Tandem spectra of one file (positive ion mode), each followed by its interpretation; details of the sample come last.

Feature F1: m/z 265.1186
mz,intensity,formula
265.1196,100,C13H17N2O4+ (precursor)
247.1076,20,C13H15N2O3+ (H2O lost)
131.0702,8,C6H11O3+ (C7H6N2O lost)
170.0812,6,C8H12NO3+ (C5H5NO lost)
247.1447,5,
229.0976,4,C13H13N2O2+ (2 H2O lost)
188.0920,3,C8H14NO4+ (C5H3N lost)
219.1149,3,
175.0869,2,C10H11N2O+ (C3H6O3 lost)
75.0443,2,C3H7O2+ (C10H10N2O2 lost)
111.0442,2,C6H7O2+ (C7H10N2O2 lost)
174.0785,2,C10H10N2O+•
179.0821,2,C9H11N2O2+ (C4H6O2 lost)
97.0284,2,C5H5O2+ (C8H12N2O2 lost)
203.1179,2,C12H15N2O+ (CH2O3 lost)
122.0709,2,
221.1302,2,
103.0390,2,C4H7O3+ (C9H10N2O lost)
ID: Ion formula C13H17N2O4+; adduct and structure open. Retention 112 s.

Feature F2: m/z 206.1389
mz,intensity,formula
76.0760,100,C3H10NO+ (C6H10O3 lost)
206.1386,71,C9H20NO4+ (precursor)
188.1282,44,C9H18NO3+ (H2O lost)
102.0550,28,C4H8NO2+ (C5H12O2 lost)
170.1176,21,C9H16NO2+ (2 H2O lost)
136.0216,8,
85.0649,6,C5H9O+ (C4H11NO3 lost)
95.0491,5,C6H7O+ (C3H13NO3 lost)
103.0753,5,C5H11O2+ (C4H9NO2 lost)
ID: C9H19NO4, seen as [M+H]+. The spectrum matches Dexpanthenol, CC(C)(CO)C(O)C(=O)NCCCO (MSI level 2). (Fatty Acyls). Retention 113 s.

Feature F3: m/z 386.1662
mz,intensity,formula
155.0340,100,C7H7O4+
173.0446,45,C7H9O5+
85.0286,17,C4H5O2+
113.0234,15,C5H5O3+
261.1316,14,
191.0550,13,C7H11O6+ (C7H17NO5 lost)
111.0441,12,C6H7O2+
131.0338,12,C5H7O4+
83.0494,9,C5H7O+
159.0289,7,C6H7O5+
127.0390,6,C6H7O3+
99.0439,5,C5H7O2+
386.1659,5,C14H28NO11+ (precursor)
129.0547,5,C6H9O3+
283.0821,4,C13H15O7+ (CH13NO4 lost)
95.0127,4,C5H3O2+
141.0187,4,C6H5O4+
ID: Ion C14H28NO11+, likely [M+NH4]+ of C14H24O11; structure open. Class: Organooxygen compounds. Retention 114 s.

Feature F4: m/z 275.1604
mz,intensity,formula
139.0866,100,C7H11N2O+ (C5H12O4 lost)
181.0972,45,C9H13N2O2+ (C3H10O3 lost)
163.0867,30,C9H11N2O+ (C3H12O4 lost)
154.0863,27,C8H12NO2+ (C4H11NO3 lost)
233.1498,21,C10H21N2O4+ (C2H2O lost)
215.1394,13,C10H19N2O3+ (C2H4O2 lost)
201.1237,9,C9H17N2O3+ (C3H6O2 lost)
183.1129,9,C9H15N2O2+ (C3H8O3 lost)
112.0758,5,C6H10NO+ (C6H13NO4 lost)
140.0704,5,C7H10NO2+ (C5H13NO3 lost)
ID: Ion formula C12H23N2O5+; adduct and structure open. Retention 115 s.

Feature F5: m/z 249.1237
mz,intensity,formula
249.1245,100,C13H17N2O3+ (precursor)
187.1230,30,C12H15N2+ (CH2O3 lost)
231.1132,18,C13H15N2O2+ (H2O lost)
158.0968,8,C11H12N+ (C2H5NO3 lost)
203.1182,7,C12H15N2O+ (CH2O2 lost)
202.0865,7,C12H12NO2+ (CH5NO lost)
172.0995,7,C11H12N2+•
213.1026,6,C13H13N2O+ (2 H2O lost)
144.0808,5,C10H10N+ (C3H7NO3 lost)
139.0392,4,C7H7O3+ (C6H10N2 lost)
97.0286,3,C5H5O2+ (C8H12N2O lost)
111.0442,2,C6H7O2+ (C7H10N2O lost)
157.0501,2,
127.0391,2,C6H7O3+ (C7H10N2 lost)
99.0441,2,C5H7O2+ (C8H10N2O lost)
83.0493,2,C5H7O+ (C8H10N2O2 lost)
160.0757,2,C10H10NO+ (C3H7NO2 lost)
102.0551,2,C4H8NO2+ (C9H9NO lost)
ID: Ion C13H17N2O3+, likely [M+H]+ of C13H16N2O3; structure open. Retention 115 s.

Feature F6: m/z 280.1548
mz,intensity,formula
280.1549,100,C15H22NO4+ (precursor)
182.1176,7,C10H16NO2+ (C5H6O2 lost)
262.1439,4,C15H20NO3+ (H2O lost)
234.1489,3,C14H20NO2+ (CH2O2 lost)
220.1330,2,C13H18NO2+ (C2H4O2 lost)
262.1047,2,
134.0963,2,C9H12N+ (C6H10O4 lost)
262.1808,1,
194.0812,1,C10H12NO3+ (C5H10O lost)
206.1176,1,C12H16NO2+ (C3H6O2 lost)
178.0862,1,C10H12NO2+ (C5H10O2 lost)
216.1389,1,C14H18NO+ (CH2O2 + H2O lost)
216.1025,1,C13H14NO2+ (C2H8O2 lost)
194.1175,1,C11H16NO2+ (C4H6O2 lost)
126.0547,1,C6H8NO2+ (C9H14O2 lost)
263.1013,1,
236.1284,1,C13H18NO3+ (C2H4O lost)
234.1121,1,C13H16NO3+ (C2H6O lost)
ID: Ion formula C15H22NO4+; adduct and structure open. Retention 117 s.

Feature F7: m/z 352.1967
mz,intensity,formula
174.1126,100,C8H16NO3+ (C7H14O5 lost)
160.0970,54,C7H14NO3+ (C8H16O5 lost)
320.1700,37,C14H26NO7+ (CH4O lost)
88.0758,37,C4H10NO+
192.1227,31,C8H18NO4+ (C7H12O4 lost)
112.0759,28,C6H10NO+
102.0551,20,C4H8NO2+
335.1236,19,
99.0441,16,C5H7O2+
132.1021,15,C6H14NO2+
98.0601,15,C5H8NO+
142.0864,14,C7H12NO2+
334.1366,14,
84.0446,12,C4H6NO+
82.0653,12,C5H8N+
114.0915,12,C6H12NO+
83.0492,12,C5H7O+
144.1020,11,C7H14NO2+
ID: Ion C15H30NO8+, likely [M+H]+ of C15H29NO8; structure open. Class: Organooxygen compounds. Retention 121 s.

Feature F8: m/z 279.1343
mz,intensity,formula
279.1352,100,C14H19N2O4+ (precursor)
261.1239,13,C14H17N2O3+ (H2O lost)
233.1294,3,C13H17N2O2+ (CH2O2 lost)
149.0234,3,C8H5O3+ (C6H14N2O lost)
127.0393,3,C6H7O3+ (C8H12N2O lost)
97.0285,2,C5H5O2+ (C9H14N2O2 lost)
243.1137,2,C14H15N2O2+ (2 H2O lost)
261.0871,2,
170.0814,2,C8H12NO3+ (C6H7NO lost)
111.0443,2,C6H7O2+ (C8H12N2O2 lost)
215.1393,2,
262.1076,2,C14H16NO4+ (NH3 lost)
162.0914,2,C10H12NO+ (C4H7NO3 lost)
202.1078,2,C9H16NO4+ (C5H3N lost)
99.0441,1,C5H7O2+ (C9H12N2O2 lost)
217.1346,1,C13H17N2O+ (CH2O3 lost)
235.1454,1,
165.0546,1,C9H9O3+ (C5H10N2O lost)
ID: Best ion formula, uncertain: C14H19N2O4+. Retention 125 s.

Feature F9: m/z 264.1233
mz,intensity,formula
264.1234,100,C14H18NO4+ (precursor)
246.1124,20,C14H16NO3+ (H2O lost)
218.1176,7,C13H16NO2+ (CH2O2 lost)
126.0550,3,C6H8NO2+ (C8H10O2 lost)
160.1119,2,C11H14N+ (C3H4O4 lost)
228.1020,2,C14H14NO2+ (2 H2O lost)
222.1124,2,C12H16NO3+ (C2H2O lost)
169.0502,2,C8H9O4+ (C6H9N lost)
220.1323,2,
203.0944,2,
232.1177,2,
214.1069,1,C10H16NO4+ (C4H2 lost)
246.1487,1,
84.0446,1,C4H6NO+ (C10H12O3 lost)
200.1069,1,C13H14NO+ (CH2O2 + H2O lost)
204.1015,1,C12H14NO2+ (C2H4O2 lost)
128.0708,1,C6H10NO2+ (C8H8O2 lost)
111.0440,1,C6H7O2+ (C8H11NO2 lost)
ID: Ion formula C14H18NO4+; adduct and structure open. Retention 125 s.

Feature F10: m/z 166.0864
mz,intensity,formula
166.0862,100,C9H12NO2+ (precursor)
138.0913,16,C8H12NO+ (CO lost)
151.0627,14,C8H9NO2+•
148.1120,9,
124.0758,8,C7H10NO+ (C2H2O lost)
123.0678,6,C7H9NO+•
122.0600,6,C7H8NO+ (C2H4O lost)
120.0445,5,C7H6NO+ (C2H6O lost)
120.0808,3,C8H10N+ (CH2O2 lost)
140.0705,3,C7H10NO2+ (C2H2 lost)
134.0600,3,C8H8NO+ (CH4O lost)
107.0490,2,C7H7O+ (C2H5NO lost)
148.0757,2,C9H10NO+ (H2O lost)
106.0651,2,C7H8N+ (C2H4O2 lost)
108.0443,1,C6H6NO+ (C3H6O lost)
93.0698,1,C7H9+ (C2H3NO2 lost)
148.0392,1,
133.0526,1,
ID: Ion formula C9H12NO2+; adduct and structure open. Retention 126 s.

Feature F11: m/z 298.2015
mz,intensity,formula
298.2014,100,C16H28NO4+ (precursor)
186.1125,71,C9H16NO3+ (C7H12O lost)
280.1905,52,C16H26NO3+ (H2O lost)
126.0550,44,C6H8NO2+ (C10H20O2 lost)
168.1020,35,C9H14NO2+ (C7H14O2 lost)
137.0962,14,C9H13O+ (C7H15NO3 lost)
83.0857,12,C6H11+
95.0856,10,C7H11+
88.0395,9,C3H6NO2+
80.0497,8,C5H6N+
193.1586,7,C13H21O+ (C3H7NO3 lost)
240.1597,6,C13H22NO3+ (C3H6O lost)
280.1210,6,
127.0392,5,C6H7O3+ (C10H21NO lost)
264.1212,5,
281.1129,5,
280.1568,5,
113.0959,4,C7H13O+ (C9H15NO3 lost)
ID: Ion formula C16H28NO4+; adduct and structure open. Retention 128 s.

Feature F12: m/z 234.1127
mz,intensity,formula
234.1127,100,C13H16NO3+ (precursor)
188.1070,19,C12H14NO+ (CH2O2 lost)
113.0596,6,C6H9O2+ (C7H7NO lost)
216.1028,5,C13H14NO2+ (H2O lost)
216.1384,4,
206.1173,3,C12H16NO2+ (CO lost)
190.1227,3,C12H16NO+ (CO2 lost)
111.0442,3,C6H7O2+ (C7H9NO lost)
83.0496,2,C5H7O+ (C8H9NO2 lost)
202.1084,2,
98.0601,1,C5H8NO+ (C8H8O2 lost)
126.0549,1,C6H8NO2+ (C7H8O lost)
152.0705,1,C8H10NO2+ (C5H6O lost)
199.0963,1,
99.0441,1,C5H7O2+ (C8H9NO lost)
173.0834,1,
142.0864,1,C7H12NO2+ (C6H4O lost)
125.0597,1,C7H9O2+ (C6H7NO lost)
ID: Ion formula C13H16NO3+; adduct and structure open. Retention 128 s.

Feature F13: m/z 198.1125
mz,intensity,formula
166.0863,100,C9H12NO2+ (CH4O lost)
151.0628,16,C8H9NO2+•
198.1118,6,C10H16NO3+ (precursor)
123.0678,5,
ID: Ion formula C10H16NO3+; adduct and structure open. Retention 131 s.

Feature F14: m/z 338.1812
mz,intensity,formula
306.1548,100,C13H24NO7+ (CH4O lost)
130.0863,78,C6H12NO2+
146.0812,42,C6H12NO3+ (C8H16O5 lost)
87.0442,33,C4H7O2+
288.1443,20,C13H22NO6+ (CH6O2 lost)
98.0601,19,C5H8NO+
204.1230,11,C9H18NO4+ (C5H10O4 lost)
172.0969,10,C8H14NO3+ (C6H14O5 lost)
88.0758,7,C4H10NO+
128.0706,7,C6H10NO2+
195.0649,7,
160.0969,7,C7H14NO3+ (C7H14O5 lost)
94.0652,6,C6H8N+
274.1293,6,C12H20NO6+ (C2H8O2 lost)
85.0285,6,C4H5O2+
321.1086,5,
256.1174,5,C12H18NO5+ (C2H10O3 lost)
113.0597,4,C6H9O2+
ID: Ion C14H28NO8+, likely [M+H]+ of C14H27NO8; structure open. Class: Organooxygen compounds. Retention 132 s.

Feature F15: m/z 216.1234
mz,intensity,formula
216.1233,100,C10H18NO4+ (precursor)
154.1226,11,C9H16NO+ (CH2O3 lost)
111.0441,5,C6H7O2+ (C4H11NO2 lost)
129.0547,4,C6H9O3+ (C4H9NO lost)
83.0492,3,C5H7O+ (C5H11NO3 lost)
142.0862,3,C7H12NO2+ (C3H6O2 lost)
198.1123,2,C10H16NO3+ (H2O lost)
86.0964,2,C5H12N+ (C5H6O4 lost)
100.0757,2,C5H10NO+ (C5H8O3 lost)
170.1175,2,C9H16NO2+ (CH2O2 lost)
198.0767,2,
184.0969,1,C9H14NO3+ (CH4O lost)
148.0971,1,C6H14NO3+ (C4H4O lost)
156.1023,1,C8H14NO2+ (C2H4O2 lost)
112.0757,1,C6H10NO+ (C4H8O3 lost)
85.0650,1,C5H9O+ (C5H9NO3 lost)
88.0758,1,C4H10NO+ (C6H8O3 lost)
139.0756,1,C8H11O2+ (C2H7NO2 lost)
ID: Ion C10H18NO4+, likely [M+H]+ of C10H17NO4; structure open. Retention 134 s.

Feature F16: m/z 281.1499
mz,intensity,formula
281.1497,100,C14H21N2O4+ (precursor)
245.1287,21,C14H17N2O2+ (2 H2O lost)
263.1384,20,C14H19N2O3+ (H2O lost)
263.1039,2,
207.1136,2,C11H15N2O2+ (C3H6O2 lost)
123.0793,1,
235.1100,1,
221.1301,1,
136.0622,1,
124.0755,1,C7H10NO+ (C7H11NO3 lost)
162.0408,1,
219.1127,1,C12H15N2O2+ (C2H6O2 lost)
264.1233,1,C14H18NO4+ (NH3 lost)
122.0713,1,
ID: Ion formula C14H21N2O4+; adduct and structure open. Retention 135 s.
Candidates for C14H20N2O4 [M+H]+, with the chance of each: NCCCC(NC(Cc1ccccc1)C(=O)O)C(=O)O 16%; 2,5-bis(propylamino)terephthalic acid, CCCNc1cc(C(=O)O)c(NCCC)cc1C(=O)O 9%; none of these 75%

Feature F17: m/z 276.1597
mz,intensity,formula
276.1599,100,C16H22NO3+ (precursor)
258.1499,4,C16H20NO2+ (H2O lost)
258.1144,2,
127.0389,1,C6H7O3+ (C10H15N lost)
232.1333,1,C14H18NO2+ (C2H4O lost)
230.1185,1,C14H16NO2+ (C2H6O lost)
140.0705,1,C7H10NO2+ (C9H12O lost)
216.1380,1,C14H18NO+ (C2H4O2 lost)
213.0760,1,
216.1036,1,
98.0601,1,C5H8NO+ (C11H14O2 lost)
241.0710,1,
218.1173,1,C13H16NO2+ (C3H6O lost)
262.0350,1,
158.0966,1,C11H12N+ (C5H10O3 lost)
241.1077,1,
156.0660,1,C7H10NO3+ (C9H12 lost)
231.1147,1,
ID: Ion formula C16H22NO3+; adduct and structure open. Retention 137 s.

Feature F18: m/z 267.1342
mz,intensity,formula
267.1345,100,C13H19N2O4+ (precursor)
249.1236,38,C13H17N2O3+ (H2O lost)
231.1134,10,C13H15N2O2+ (2 H2O lost)
203.1182,5,C12H15N2O+ (CH2O2 + H2O lost)
221.1303,5,
117.0909,4,C6H13O2+ (C7H6N2O2 lost)
235.1076,4,C12H15N2O3+ (CH4O lost)
250.1050,4,
249.0865,3,
75.0443,3,C3H7O2+ (C10H12N2O2 lost)
205.1336,3,C12H17N2O+ (CH2O3 lost)
222.1124,3,C12H16NO3+ (CH3NO lost)
249.1634,3,
204.1022,3,C12H14NO2+ (CH5NO2 lost)
133.0857,3,C6H13O3+ (C7H6N2O lost)
89.0599,2,C4H9O2+ (C9H10N2O2 lost)
189.1024,2,C11H13N2O+ (C2H6O3 lost)
165.1468,2,
ID: Ion C13H19N2O4+, likely [M+H]+ of C13H18N2O4; structure open. Retention 138 s.

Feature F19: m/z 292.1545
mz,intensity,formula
292.1552,100,C16H22NO4+ (precursor)
274.1444,9,C16H20NO3+ (H2O lost)
274.1081,4,
162.0914,3,C10H12NO+ (C6H10O3 lost)
96.0809,3,C6H10N+ (C10H12O4 lost)
110.0964,2,C7H12N+ (C9H10O4 lost)
192.0656,2,C10H10NO3+ (C6H12O lost)
122.0598,2,C7H8NO+ (C9H14O3 lost)
124.0390,2,C6H6NO2+ (C10H16O2 lost)
111.0442,2,C6H7O2+ (C10H15NO2 lost)
168.0655,2,C8H10NO3+ (C8H12O lost)
140.0705,2,C7H10NO2+ (C9H12O2 lost)
182.0813,2,C9H12NO3+ (C7H10O lost)
155.0704,2,C8H11O3+ (C8H11NO lost)
154.0866,2,C8H12NO2+ (C8H10O2 lost)
139.0390,2,C7H7O3+ (C9H15NO lost)
246.1505,2,
214.0862,2,C13H12NO2+ (C3H10O2 lost)
ID: Ion formula C16H22NO4+; adduct and structure open. Retention 138 s.

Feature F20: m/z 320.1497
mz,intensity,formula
320.1503,100,C17H22NO5+ (precursor)
302.1395,21,C17H20NO4+ (H2O lost)
230.1538,11,C15H20NO+ (C2H2O4 lost)
164.1436,7,C11H18N+ (C6H4O5 lost)
258.1488,7,C16H20NO2+ (CH2O3 lost)
284.1279,7,C17H18NO3+ (2 H2O lost)
238.1228,6,C16H16NO+ (CH6O4 lost)
142.0864,5,C7H12NO2+ (C10H10O3 lost)
256.1335,3,C16H18NO2+ (CH2O2 + H2O lost)
202.1230,3,C13H16NO+ (C4H6O4 lost)
131.0702,3,C6H11O3+ (C11H11NO2 lost)
303.0999,2,
278.1394,2,C15H20NO4+ (C2H2O lost)
240.1389,2,C16H18NO+ (CH4O4 lost)
239.0919,2,C12H15O5+ (C5H7N lost)
285.0961,2,
261.0868,2,
288.1446,2,
ID: Ion C17H22NO5+, likely [M+H]+ of C17H21NO5; structure open. Retention 139 s.

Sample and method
Source given for the study: environmental samples
MS platform: Q Exactive
Preparation in this study: DOM extracted from seawater by solid-phase extraction (PPL cartridges); analysed by LC-MS on a Q Exactive.
Run details: extract: solid-phase extraction (PPL); material: coral reef seawater dissolved organic matter; setting: coral reef; method: Q Exactive LC-MS
Project: DOM - Curacao Coral Reef
MassIVE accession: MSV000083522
